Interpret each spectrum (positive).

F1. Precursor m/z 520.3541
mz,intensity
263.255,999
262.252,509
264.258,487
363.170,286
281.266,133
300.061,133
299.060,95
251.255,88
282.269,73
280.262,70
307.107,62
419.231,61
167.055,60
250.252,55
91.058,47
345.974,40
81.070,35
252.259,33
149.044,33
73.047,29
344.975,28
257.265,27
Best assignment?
Unknown. Retention time: 23.1 min.

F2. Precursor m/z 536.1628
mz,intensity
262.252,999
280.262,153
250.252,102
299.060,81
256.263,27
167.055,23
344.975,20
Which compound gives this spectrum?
No annotation. Retention time: 21.3 min.

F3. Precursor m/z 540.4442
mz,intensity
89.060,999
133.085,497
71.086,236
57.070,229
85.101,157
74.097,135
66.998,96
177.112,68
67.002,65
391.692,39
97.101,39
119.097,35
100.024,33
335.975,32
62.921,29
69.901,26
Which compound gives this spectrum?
Fragment formulas: 71.086 C5H11+, 57.070 C4H9+. Ion C28H62NO8+, likely [M+NH4]+ of C28H58O8; structure open. (p = 0.96). Retention time: 25.5 min.
Chance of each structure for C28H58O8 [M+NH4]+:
  CCCCCCCCCCCCCCOCCOCCOCCOCCOCCOCCOCCO 0.57
  something else 0.43

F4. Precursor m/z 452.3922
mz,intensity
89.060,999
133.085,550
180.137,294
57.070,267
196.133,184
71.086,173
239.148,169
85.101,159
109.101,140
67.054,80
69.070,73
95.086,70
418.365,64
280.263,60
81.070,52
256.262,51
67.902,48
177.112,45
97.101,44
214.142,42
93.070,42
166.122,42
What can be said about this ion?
Ion formula C24H54NO6+; adduct and structure open. Class: Organooxygen compounds. (p = 1.00). Retention time: 22.8 min.

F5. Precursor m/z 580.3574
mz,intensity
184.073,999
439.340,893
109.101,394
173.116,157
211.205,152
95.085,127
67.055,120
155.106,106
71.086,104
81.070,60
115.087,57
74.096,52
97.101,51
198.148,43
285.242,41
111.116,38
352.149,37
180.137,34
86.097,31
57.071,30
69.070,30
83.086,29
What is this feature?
Ion formula C28H55NO9P+; adduct and structure open. (p = 0.99). Retention time: 25.0 min.

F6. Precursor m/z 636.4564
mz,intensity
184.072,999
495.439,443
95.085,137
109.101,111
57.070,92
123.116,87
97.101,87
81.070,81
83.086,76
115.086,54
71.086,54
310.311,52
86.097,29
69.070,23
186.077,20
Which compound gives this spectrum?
Ion formula C33H67NO8P+; adduct and structure open. Class: Glycerophospholipids. (p = 1.00). Retention time: 22.7 min.

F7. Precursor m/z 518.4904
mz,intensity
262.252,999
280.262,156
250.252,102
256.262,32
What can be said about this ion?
Ion C34H64NO2+, likely [M+H-H2O]+ of C34H65NO3; structure open. (p = 0.97). Retention time: 24.1 min.

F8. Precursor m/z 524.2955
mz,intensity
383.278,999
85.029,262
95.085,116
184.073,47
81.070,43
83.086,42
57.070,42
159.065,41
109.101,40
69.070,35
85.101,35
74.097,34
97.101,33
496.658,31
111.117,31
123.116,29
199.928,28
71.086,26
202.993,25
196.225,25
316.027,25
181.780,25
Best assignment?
Ion formula C24H47NO9P+; adduct and structure open. Class: Glycerophospholipids. (p = 0.98). Retention time: 21.9 min.

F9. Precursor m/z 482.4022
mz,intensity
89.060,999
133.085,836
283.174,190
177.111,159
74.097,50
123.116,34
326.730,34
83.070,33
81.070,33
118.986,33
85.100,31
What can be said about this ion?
Ion C25H56NO7+, likely [M+NH4]+ of C25H52O7; structure open. (p = 0.92). Retention time: 23.3 min.
Chance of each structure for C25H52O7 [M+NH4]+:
  CCCCCCCCCCCCCOCCOCCOCCOCCOCCOCCO 0.28
  CCCCCCCCCCCC(C)OCCOCCOCCOCCOCCOCCO (in silico) 0.06
  something else 0.66

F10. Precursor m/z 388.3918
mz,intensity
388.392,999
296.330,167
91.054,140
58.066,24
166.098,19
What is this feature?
Assigned ions: 296.330 C20H42N+, 91.054 C7H7+, 58.066 C3H8N+. N-Benzyldimethylstearyl ammonium, CCCCCCCCCCCCCCCCCC[N+](C)(C)Cc1ccccc1 or a close isomer (C27H50N, [M]+). Class: Benzene and substituted derivatives. (p = 0.96). Retention time: 23.7 min.
Chance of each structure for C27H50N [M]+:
  N-Benzyldimethylstearyl ammonium, CCCCCCCCCCCCCCCCCC[N+](C)(C)Cc1ccccc1 0.96
  something else 0.04

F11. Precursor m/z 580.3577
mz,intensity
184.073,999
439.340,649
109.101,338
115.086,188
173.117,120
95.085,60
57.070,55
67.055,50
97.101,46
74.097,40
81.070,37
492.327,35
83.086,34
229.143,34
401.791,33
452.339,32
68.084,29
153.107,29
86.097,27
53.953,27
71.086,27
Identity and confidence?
Ion formula C28H55NO9P+; adduct and structure open. Class: Glycerophospholipids. (p = 0.99). Retention time: 24.4 min.

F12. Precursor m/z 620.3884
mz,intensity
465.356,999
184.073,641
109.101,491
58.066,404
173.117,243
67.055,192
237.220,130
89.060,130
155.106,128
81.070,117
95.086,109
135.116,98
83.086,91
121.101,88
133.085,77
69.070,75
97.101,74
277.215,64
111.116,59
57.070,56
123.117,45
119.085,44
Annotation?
Ion C31H59NO9P+, likely [M+H]+ of C31H58NO9P; structure open. (p = 0.96). Retention time: 21.6 min.
Chance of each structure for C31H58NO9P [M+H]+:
  CCCCCCC=CCCCCCCCC(=O)OCC(COP(=O)(O)OCCNC)OC(=O)CCCCCCCC=O (in silico) 0.18
  something else 0.82

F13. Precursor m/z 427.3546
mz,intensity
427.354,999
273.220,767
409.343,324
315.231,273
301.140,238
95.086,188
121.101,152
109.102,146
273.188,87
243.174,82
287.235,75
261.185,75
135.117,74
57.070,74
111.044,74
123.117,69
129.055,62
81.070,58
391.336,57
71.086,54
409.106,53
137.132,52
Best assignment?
Ion formula C29H47O2+; adduct and structure open. (p = 0.99). Retention time: 24.3 min.

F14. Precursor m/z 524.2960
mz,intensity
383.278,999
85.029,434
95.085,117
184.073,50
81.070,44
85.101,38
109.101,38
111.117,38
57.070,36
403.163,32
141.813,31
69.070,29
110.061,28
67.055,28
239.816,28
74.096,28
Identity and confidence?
Fragment formulas: 383.278 C22H39O5+, 95.085 C7H11+, 85.029 C4H5O2+. Ion formula C24H47NO9P+; adduct and structure open. (p = 0.98). Retention time: 21.4 min.

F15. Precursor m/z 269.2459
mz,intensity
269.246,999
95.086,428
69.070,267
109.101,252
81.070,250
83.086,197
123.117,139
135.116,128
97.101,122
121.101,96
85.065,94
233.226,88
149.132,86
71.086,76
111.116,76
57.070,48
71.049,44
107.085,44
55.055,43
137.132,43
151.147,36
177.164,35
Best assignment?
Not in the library, but it fragments like FA 16:1 offset by +14.0157 = +CH2. So [M+H]+ of C17H32O2. Reads as one more CH2 (methylated form or homolog). The link is tentative. Retention time: 22.6 min.

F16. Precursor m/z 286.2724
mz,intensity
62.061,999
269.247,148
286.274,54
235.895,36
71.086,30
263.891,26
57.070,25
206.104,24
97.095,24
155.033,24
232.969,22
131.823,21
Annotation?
Assigned ions: 269.247 C17H33O2+, 62.061 C2H8NO+. [M+H]+ of NAE 15:0, C17H35NO2 (rule-based lipid annotation). Branching and the place of the chain on the backbone are not determined. Retention time: 21.5 min.

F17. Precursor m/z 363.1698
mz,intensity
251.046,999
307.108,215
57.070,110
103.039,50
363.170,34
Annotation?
Main product ions: 307.108 C16H20O4P+, 251.046 C12H12O4P+. Ion formula C20H28O4P+; adduct and structure open. Class: Organic phosphoric acids and derivatives. May be an in-source fragment. (p = 0.96). Retention time: 23.1 min.

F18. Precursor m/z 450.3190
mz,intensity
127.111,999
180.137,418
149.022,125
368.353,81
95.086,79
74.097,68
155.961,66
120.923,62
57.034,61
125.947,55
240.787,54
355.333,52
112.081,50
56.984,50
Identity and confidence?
Ion formula C26H44NO5+; adduct and structure open. (p = 0.99). Retention time: 24.3 min.

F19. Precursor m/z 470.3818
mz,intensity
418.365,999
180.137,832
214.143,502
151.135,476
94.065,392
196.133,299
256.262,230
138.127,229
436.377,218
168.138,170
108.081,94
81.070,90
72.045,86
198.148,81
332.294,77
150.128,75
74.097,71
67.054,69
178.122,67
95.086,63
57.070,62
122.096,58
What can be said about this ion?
Tentative composition C27H52NO5+. (p = 0.63). Retention time: 22.8 min.

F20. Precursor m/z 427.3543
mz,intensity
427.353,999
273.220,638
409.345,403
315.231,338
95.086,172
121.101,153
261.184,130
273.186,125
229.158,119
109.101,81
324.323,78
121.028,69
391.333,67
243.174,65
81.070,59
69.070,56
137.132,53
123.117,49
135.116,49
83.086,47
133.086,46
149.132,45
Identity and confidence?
No confident match or formula. Retention time: 22.8 min.

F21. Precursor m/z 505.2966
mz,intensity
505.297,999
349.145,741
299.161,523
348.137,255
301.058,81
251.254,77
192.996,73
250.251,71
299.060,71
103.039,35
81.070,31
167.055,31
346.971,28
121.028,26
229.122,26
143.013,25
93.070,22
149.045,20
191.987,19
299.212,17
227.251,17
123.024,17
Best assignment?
No annotation. Retention time: 21.9 min.

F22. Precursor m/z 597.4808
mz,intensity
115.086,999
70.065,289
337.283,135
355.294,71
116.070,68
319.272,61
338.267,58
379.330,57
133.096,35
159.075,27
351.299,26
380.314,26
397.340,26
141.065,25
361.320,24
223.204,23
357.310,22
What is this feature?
Tentative composition C34H65N2O6+. (p = 0.64). Retention time: 24.3 min.

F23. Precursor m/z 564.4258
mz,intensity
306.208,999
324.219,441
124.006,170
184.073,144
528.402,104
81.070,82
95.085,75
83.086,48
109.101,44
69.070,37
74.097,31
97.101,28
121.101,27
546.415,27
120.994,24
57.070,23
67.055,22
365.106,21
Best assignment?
Ion C30H62NO6S+, likely [M+H]+ of C30H61NO6S; structure open. Class: Fatty Acyls. (p = 0.97). Retention time: 25.2 min.
Chance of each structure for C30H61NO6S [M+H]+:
  CCCCCCCCCCCCCC(O)C(=O)NC(CS(=O)(=O)O)C(O)CCCCCCCCCCCC 0.13
  something else 0.87

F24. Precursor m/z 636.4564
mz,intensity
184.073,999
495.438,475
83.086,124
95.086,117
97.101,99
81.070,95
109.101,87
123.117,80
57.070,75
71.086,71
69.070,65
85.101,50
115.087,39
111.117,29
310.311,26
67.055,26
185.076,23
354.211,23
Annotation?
Fragment formulas: 495.438 C31H59O4+, 184.073 C5H15NO4P+, 97.101 C7H13+, 95.086 C7H11+, 83.086 C6H11+, 81.070 C6H9+. Ion formula C33H67NO8P+; adduct and structure open. Class: Glycerophospholipids. (p = 1.00). Retention time: 23.1 min.

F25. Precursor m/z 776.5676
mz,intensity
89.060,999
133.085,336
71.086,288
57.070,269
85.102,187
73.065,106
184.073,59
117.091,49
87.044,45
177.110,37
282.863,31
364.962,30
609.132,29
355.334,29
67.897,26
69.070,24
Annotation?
Assigned ions: 133.085 C6H13O3+, 89.060 C4H9O2+, 85.102 C6H13+, 73.065 C4H9O+, 71.086 C5H11+, 57.070 C4H9+. Ion C38H82NO14+, likely [M+NH4]+ of C38H78O14; structure open. Class: Organooxygen compounds. (p = 0.92). Retention time: 21.9 min.
Chance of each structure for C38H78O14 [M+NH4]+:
  CCCCCCCCCCCCOCCOCCOCCOCCOCCOCCOCCOCCOCCOCCOCCOCCOCCO 0.47
  something else 0.53

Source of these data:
Sample origin: Exiguobacterium oxidotolerans
MS platform: Q Exactive Plus
Preparation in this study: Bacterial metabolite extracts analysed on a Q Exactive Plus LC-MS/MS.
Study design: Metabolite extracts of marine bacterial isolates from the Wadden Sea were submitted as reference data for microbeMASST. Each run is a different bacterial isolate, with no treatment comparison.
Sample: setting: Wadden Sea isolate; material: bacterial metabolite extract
Dataset: microbeMASST submission MPI Bremen
